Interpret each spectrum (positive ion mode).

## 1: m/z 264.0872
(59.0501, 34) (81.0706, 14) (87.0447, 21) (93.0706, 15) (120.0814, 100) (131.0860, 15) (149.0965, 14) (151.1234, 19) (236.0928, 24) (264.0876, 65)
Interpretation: Ion formula C13H14NO5+; adduct and structure open. Estimated probability 0.96. Elutes at 9.8 min.
Assigned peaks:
  m/z 59.0501 C3H7O+
  m/z 81.0706 C6H9+
  m/z 87.0447 C4H7O2+
  m/z 93.0706 C7H9+
  m/z 120.0814 C8H10N+
  m/z 131.0860 C10H11+
  m/z 149.0965 C10H13O+
  m/z 236.0928 C12H14NO4+ (loss of CO)
  m/z 264.0876 C13H14NO5+ precursor

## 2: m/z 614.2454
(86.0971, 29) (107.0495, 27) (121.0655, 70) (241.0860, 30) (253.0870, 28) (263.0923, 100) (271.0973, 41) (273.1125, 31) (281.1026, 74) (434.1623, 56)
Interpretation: Ion formula C28H40NO14+; adduct and structure open. Class: Lignan glycosides. Estimated probability 1.00. Elutes at 9.8 min.
Assigned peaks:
  m/z 107.0495 C7H7O+
  m/z 121.0655 C8H9O+
  m/z 253.0870 C16H13O3+
  m/z 263.0923 C14H15O5+
  m/z 271.0973 C16H15O4+
  m/z 434.1623 C25H24NO6+

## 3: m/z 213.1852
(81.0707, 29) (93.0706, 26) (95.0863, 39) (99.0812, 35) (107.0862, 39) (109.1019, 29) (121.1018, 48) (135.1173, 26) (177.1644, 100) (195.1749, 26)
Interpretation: Ion formula C13H25O2+; adduct and structure open. Estimated probability 1.00. Elutes at 9.9 min.
Assigned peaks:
  m/z 81.0707 C6H9+
  m/z 93.0706 C7H9+
  m/z 95.0863 C7H11+
  m/z 99.0812 C6H11O+
  m/z 107.0862 C8H11+
  m/z 109.1019 C8H13+
  m/z 135.1173 C10H15+ (loss of C3H10O2)
  m/z 177.1644 C13H21+ (loss of 2 H2O)
  m/z 195.1749 C13H23O+ (loss of H2O)

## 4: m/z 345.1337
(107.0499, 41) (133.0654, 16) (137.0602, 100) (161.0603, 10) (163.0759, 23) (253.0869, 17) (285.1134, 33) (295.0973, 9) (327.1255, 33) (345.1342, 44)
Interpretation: Likely formula C19H20O6 ([M+H]+, ion C19H21O6+). Estimated probability 0.77. Elutes at 9.9 min.
Assigned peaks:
  m/z 107.0499 C7H7O+
  m/z 133.0654 C9H9O+
  m/z 137.0602 C8H9O2+
  m/z 161.0603 C10H9O2+
  m/z 163.0759 C10H11O2+
  m/z 253.0869 C16H13O3+ (loss of C3H8O3)
  m/z 285.1134 C17H17O4+ (loss of C2H4O2)
  m/z 295.0973 C18H15O4+ (loss of CH6O2)
  m/z 327.1255 C19H19O5+ (loss of H2O)
  m/z 345.1342 C19H21O6+ precursor

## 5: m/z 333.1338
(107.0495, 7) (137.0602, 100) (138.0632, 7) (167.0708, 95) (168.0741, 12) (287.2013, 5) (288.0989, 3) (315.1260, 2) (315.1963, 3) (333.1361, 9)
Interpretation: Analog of Epiafzelechin Trimethyl Ether (COc1ccc(C2Oc3cc(OC)cc(OC)c3CC2O)cc1); mass difference +15.9949, +O. Ion C18H21O6+, neutral C18H20O6. The formula is firmer than the structure. Elutes at 9.9 min.
Assigned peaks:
  m/z 107.0495 C7H7O+
  m/z 137.0602 C8H9O2+
  m/z 167.0708 C9H11O3+
  m/z 333.1361 C18H21O6+ precursor

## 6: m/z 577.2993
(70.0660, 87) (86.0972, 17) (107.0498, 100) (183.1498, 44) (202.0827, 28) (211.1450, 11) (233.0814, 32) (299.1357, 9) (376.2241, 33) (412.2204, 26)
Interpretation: Likely formula C27H40N6O8 ([M+H]+, ion C27H41N6O8+). Class: Polypeptides. Estimated probability 0.94. Elutes at 9.9 min.
Assigned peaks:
  m/z 70.0660 C4H8N+
  m/z 86.0972 C5H12N+
  m/z 107.0498 C7H7O+
  m/z 183.1498 C10H19N2O+
  m/z 202.0827 C7H12N3O4+
  m/z 211.1450 C11H19N2O2+
  m/z 233.0814 C13H13O4+
  m/z 376.2241 C18H28N6O3+•
  m/z 412.2204 C18H30N5O6+
Candidates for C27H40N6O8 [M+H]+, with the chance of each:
  CCC(C)C(NC(=O)C1CCCN1C(=O)C(CC(N)=O)NC(=O)C(N)CO)C(=O)NC(Cc1ccccc1)C(=O)O (in silico) 10%
  none of these 90%

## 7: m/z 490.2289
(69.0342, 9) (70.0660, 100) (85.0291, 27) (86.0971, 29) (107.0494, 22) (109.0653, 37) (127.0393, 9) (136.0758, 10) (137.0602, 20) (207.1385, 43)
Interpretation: Ion formula C22H36NO11+; adduct and structure open. Estimated probability 0.98. Elutes at 9.9 min.
Assigned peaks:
  m/z 69.0342 C4H5O+
  m/z 85.0291 C4H5O2+
  m/z 107.0494 C7H7O+
  m/z 109.0653 C7H9O+
  m/z 127.0393 C6H7O3+
  m/z 137.0602 C8H9O2+
  m/z 207.1385 C13H19O2+

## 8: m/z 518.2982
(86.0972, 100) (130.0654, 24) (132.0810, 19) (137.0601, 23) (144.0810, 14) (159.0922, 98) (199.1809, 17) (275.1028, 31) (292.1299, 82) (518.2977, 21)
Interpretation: Likely formula C26H39N5O6 ([M+H]+, ion C26H40N5O6+). Class: Polypeptides. Estimated probability 1.00. Elutes at 9.9 min.
Assigned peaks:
  m/z 86.0972 C5H12N+
  m/z 130.0654 C9H8N+
  m/z 132.0810 C9H10N+
  m/z 137.0601 C8H9O2+
  m/z 144.0810 C10H10N+
  m/z 159.0922 C10H11N2+
  m/z 199.1809 C11H23N2O+
  m/z 275.1028 C12H13N5O3+•
  m/z 292.1299 C14H18N3O4+
  m/z 518.2977 C26H40N5O6+ precursor

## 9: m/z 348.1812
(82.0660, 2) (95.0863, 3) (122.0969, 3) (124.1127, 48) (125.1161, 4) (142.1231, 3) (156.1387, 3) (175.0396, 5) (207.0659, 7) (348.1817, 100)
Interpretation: Likely formula C19H25NO5 ([M+H]+, ion C19H26NO5+). Class: Cinnamic acids and derivatives. Estimated probability 0.99. Elutes at 9.9 min.
Assigned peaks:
  m/z 82.0660 C5H8N+
  m/z 95.0863 C7H11+
  m/z 122.0969 C8H12N+
  m/z 124.1127 C8H14N+
  m/z 142.1231 C8H16NO+
  m/z 156.1387 C9H18NO+
  m/z 175.0396 C10H7O3+
  m/z 207.0659 C11H11O4+
  m/z 348.1817 C19H26NO5+ precursor
Candidates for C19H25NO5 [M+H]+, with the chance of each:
  COc1cc(C=CC(=O)OCC2CCN3CCCC23)cc(OC)c1O (in silico) 16%
  none of these 84%

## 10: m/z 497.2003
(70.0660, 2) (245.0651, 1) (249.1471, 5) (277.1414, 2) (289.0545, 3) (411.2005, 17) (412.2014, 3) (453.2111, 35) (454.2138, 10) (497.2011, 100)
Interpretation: Likely formula C22H34O11 ([M+Na]+, ion C22H34NaO11+). Estimated probability 0.97. Elutes at 10.0 min.
Assigned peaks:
  m/z 249.1471 C13H22NaO3+
  m/z 289.0545 C9H14NaO9+
  m/z 411.2005 C19H32NaO8+ (loss of C3H2O3)
  m/z 453.2111 C21H34NaO9+ (loss of CO2)
  m/z 497.2011 C22H34NaO11+ precursor

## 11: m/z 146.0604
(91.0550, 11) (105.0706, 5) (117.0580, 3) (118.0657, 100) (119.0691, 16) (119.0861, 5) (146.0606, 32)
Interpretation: Ion formula C9H8NO+; adduct and structure open. Estimated probability 1.00. Elutes at 10.0 min.
Assigned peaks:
  m/z 91.0550 C7H7+ (loss of C2HNO)
  m/z 118.0657 C8H8N+ (loss of CO)
  m/z 146.0606 C9H8NO+ precursor

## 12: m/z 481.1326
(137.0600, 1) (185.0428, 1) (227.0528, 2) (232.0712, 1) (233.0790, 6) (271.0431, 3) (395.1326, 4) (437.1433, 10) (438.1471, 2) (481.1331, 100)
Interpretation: Likely formula C20H26O12 ([M+Na]+, ion C20H26NaO12+). Estimated probability 0.98. Elutes at 10.1 min.
Assigned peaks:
  m/z 137.0600 C8H9O2+
  m/z 185.0428 C6H10NaO5+
  m/z 232.0712 C11H13NaO4+•
  m/z 233.0790 C11H14NaO4+
  m/z 271.0431 C9H12NaO8+
  m/z 395.1326 C17H24NaO9+ (loss of C3H2O3)
  m/z 437.1433 C19H26NaO10+ (loss of CO2)
  m/z 481.1331 C20H26NaO12+ precursor

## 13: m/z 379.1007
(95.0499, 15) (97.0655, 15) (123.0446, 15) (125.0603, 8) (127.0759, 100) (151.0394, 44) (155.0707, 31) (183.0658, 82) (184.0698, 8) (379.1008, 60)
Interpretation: Likely formula C16H20O9 ([M+Na]+, ion C16H20NaO9+). This ion alone may not settle the call. Estimated probability 0.91. Elutes at 10.1 min.
Assigned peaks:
  m/z 95.0499 C6H7O+
  m/z 97.0655 C6H9O+
  m/z 123.0446 C7H7O2+
  m/z 125.0603 C7H9O2+
  m/z 127.0759 C7H11O2+
  m/z 151.0394 C8H7O3+
  m/z 155.0707 C8H11O3+
  m/z 183.0658 C9H11O4+
  m/z 379.1008 C16H20NaO9+ precursor

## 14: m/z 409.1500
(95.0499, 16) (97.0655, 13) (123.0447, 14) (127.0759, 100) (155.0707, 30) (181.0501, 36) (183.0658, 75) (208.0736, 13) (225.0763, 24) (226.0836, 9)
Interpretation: Likely formula C20H24O9 ([M+H]+, ion C20H25O9+). Estimated probability 0.98. Elutes at 10.2 min.
Assigned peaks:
  m/z 95.0499 C6H7O+
  m/z 97.0655 C6H9O+
  m/z 123.0447 C7H7O2+
  m/z 127.0759 C7H11O2+
  m/z 155.0707 C8H11O3+
  m/z 181.0501 C9H9O4+
  m/z 183.0658 C9H11O4+
  m/z 208.0736 C11H12O4+•
  m/z 225.0763 C11H13O5+
Candidates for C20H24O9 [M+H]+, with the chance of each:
  COc1cc(C(=O)C(CO)Oc2c(OC)cc(CO)cc2OC)cc(OC)c1O (in silico) 11%
  none of these 89%

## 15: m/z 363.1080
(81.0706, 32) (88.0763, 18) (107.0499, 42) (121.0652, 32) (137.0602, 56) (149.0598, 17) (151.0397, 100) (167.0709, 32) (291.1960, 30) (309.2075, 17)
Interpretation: Likely formula C18H18O8 ([M+H]+, ion C18H19O8+). Estimated probability 0.82. Elutes at 10.2 min.
Assigned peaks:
  m/z 81.0706 C6H9+
  m/z 107.0499 C7H7O+
  m/z 121.0652 C8H9O+
  m/z 137.0602 C8H9O2+
  m/z 149.0598 C9H9O2+
  m/z 151.0397 C8H7O3+
  m/z 167.0709 C9H11O3+

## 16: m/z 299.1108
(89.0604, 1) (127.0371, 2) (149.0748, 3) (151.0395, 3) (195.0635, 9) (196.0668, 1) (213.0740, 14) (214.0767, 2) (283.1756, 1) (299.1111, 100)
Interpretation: Likely formula C12H20O7 ([M+Na]+, ion C12H20NaO7+). Estimated probability 0.99. Elutes at 10.2 min.
Assigned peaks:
  m/z 89.0604 C4H9O2+
  m/z 127.0371 C4H8NaO3+
  m/z 151.0395 C8H7O3+
  m/z 195.0635 C8H12NaO4+
  m/z 213.0740 C8H14NaO5+ (loss of C4H6O2)
  m/z 299.1111 C12H20NaO7+ precursor
Candidates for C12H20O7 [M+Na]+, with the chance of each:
  3R-[3R-(3R-Hydroxybutyryloxy)-butyryloxy)buteric acid, CC(O)CC(=O)OC(C)CC(=O)OC(C)CC(=O)O 37%
  none of these 63%

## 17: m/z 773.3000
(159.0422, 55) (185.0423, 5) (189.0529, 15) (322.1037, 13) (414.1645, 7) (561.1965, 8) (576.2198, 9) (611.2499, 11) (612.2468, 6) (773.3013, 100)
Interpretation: Likely formula C37H50O16 ([M+Na]+, ion C37H50NaO16+). Class: Lignan glycosides. Estimated probability 0.98. Elutes at 10.3 min.
Assigned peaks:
  m/z 159.0422 C8H8NaO2+
  m/z 185.0423 C6H10NaO5+
  m/z 189.0529 C9H10NaO3+
  m/z 322.1037 C14H19NaO7+•
  m/z 414.1645 C30H22O2+•
  m/z 561.1965 C26H34NaO12+
  m/z 576.2198 C27H37NaO12+•
  m/z 611.2499 C31H40NaO11+
  m/z 773.3013 C37H50NaO16+ precursor

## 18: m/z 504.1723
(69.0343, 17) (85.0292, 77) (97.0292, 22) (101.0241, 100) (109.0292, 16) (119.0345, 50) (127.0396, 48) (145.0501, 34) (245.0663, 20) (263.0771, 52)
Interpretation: Likely formula C21H26O13 ([M+NH4]+, ion C21H30NO13+). Estimated probability 0.96. Elutes at 10.3 min.
Assigned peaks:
  m/z 69.0343 C4H5O+
  m/z 85.0292 C4H5O2+
  m/z 97.0292 C5H5O2+
  m/z 101.0241 C4H5O3+
  m/z 109.0292 C6H5O2+
  m/z 119.0345 C4H7O4+
  m/z 127.0396 C6H7O3+
  m/z 145.0501 C6H9O4+
  m/z 245.0663 C10H13O7+
  m/z 263.0771 C10H15O8+

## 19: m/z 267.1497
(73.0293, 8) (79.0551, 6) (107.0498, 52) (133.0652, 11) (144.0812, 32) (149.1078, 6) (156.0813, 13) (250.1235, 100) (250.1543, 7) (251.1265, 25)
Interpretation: Ion formula C17H19N2O+; adduct and structure open. Class: Indoles and derivatives. Estimated probability 1.00. Elutes at 10.3 min.
Assigned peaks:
  m/z 79.0551 C6H7+
  m/z 107.0498 C7H7O+
  m/z 133.0652 C9H9O+
  m/z 144.0812 C10H10N+
  m/z 149.1078 C9H13N2+
  m/z 156.0813 C11H10N+
  m/z 250.1235 C17H16NO+ (loss of NH3)

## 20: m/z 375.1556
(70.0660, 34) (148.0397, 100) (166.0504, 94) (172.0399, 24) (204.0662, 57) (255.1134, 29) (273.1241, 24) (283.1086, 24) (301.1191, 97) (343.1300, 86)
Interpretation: Likely formula C19H22N2O6 ([M+H]+, ion C19H23N2O6+). Estimated probability 0.83. Elutes at 10.3 min.
Assigned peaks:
  m/z 70.0660 C4H8N+
  m/z 148.0397 C8H6NO2+
  m/z 166.0504 C8H8NO3+
  m/z 172.0399 C10H6NO2+
  m/z 204.0662 C11H10NO3+
  m/z 255.1134 C15H15N2O2+
  m/z 273.1241 C15H17N2O3+
  m/z 283.1086 C16H15N2O3+ (loss of C3H8O3)
  m/z 301.1191 C16H17N2O4+ (loss of C3H6O2)
  m/z 343.1300 C18H19N2O5+ (loss of CH4O)

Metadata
Organism: Cyrtopodium glutiniferum
Acquired on: Q Exactive Plus
Preparation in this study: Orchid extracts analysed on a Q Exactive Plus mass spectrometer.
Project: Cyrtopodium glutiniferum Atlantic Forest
